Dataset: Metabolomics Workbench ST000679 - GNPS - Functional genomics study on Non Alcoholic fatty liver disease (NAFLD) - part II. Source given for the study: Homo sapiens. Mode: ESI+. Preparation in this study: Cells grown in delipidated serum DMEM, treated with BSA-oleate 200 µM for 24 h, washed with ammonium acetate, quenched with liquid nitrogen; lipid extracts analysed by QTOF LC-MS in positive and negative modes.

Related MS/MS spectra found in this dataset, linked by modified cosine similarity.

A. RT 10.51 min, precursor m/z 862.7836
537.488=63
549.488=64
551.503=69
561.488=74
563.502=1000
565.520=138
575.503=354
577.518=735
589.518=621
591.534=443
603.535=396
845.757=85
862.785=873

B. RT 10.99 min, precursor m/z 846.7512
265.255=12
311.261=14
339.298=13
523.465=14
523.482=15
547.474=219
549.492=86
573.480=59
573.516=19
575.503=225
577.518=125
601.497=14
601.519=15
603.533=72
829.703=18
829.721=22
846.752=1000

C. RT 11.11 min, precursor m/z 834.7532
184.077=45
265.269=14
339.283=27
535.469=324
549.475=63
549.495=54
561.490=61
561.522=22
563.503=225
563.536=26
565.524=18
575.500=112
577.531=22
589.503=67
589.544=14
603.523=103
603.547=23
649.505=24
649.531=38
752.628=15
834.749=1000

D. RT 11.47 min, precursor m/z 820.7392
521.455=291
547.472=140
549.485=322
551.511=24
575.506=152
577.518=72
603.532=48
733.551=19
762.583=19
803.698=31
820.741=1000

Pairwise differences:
A - D: 42.044 (+C3H6)
A - B: 16.032 (+CH4)
C - D: 14.014 (+CH2)

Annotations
A: Fragment formulas: 603.535 C39H71O4+, 591.534 C38H71O4+, 589.518 C38H69O4+, 577.518 C37H69O4+, 575.503 C37H67O4+, 563.502 C36H67O4+. Lipid: TG 51:2 (C54H100O6, [M+NH4]+).
D: [M+NH4]+ of TG 48:2, C51H94O6 (rule-based lipid annotation).
B: Fragment formulas: 603.533 C39H71O4+, 601.519 C39H69O4+, 577.518 C37H69O4+, 575.503 C37H67O4+, 547.474 C35H63O4+. Level 3: TG 50:3 | C53H96O6 | [M+NH4]+.
C: Composition C52H100NO6+; not identified further. Likely class: Glycerolipids.
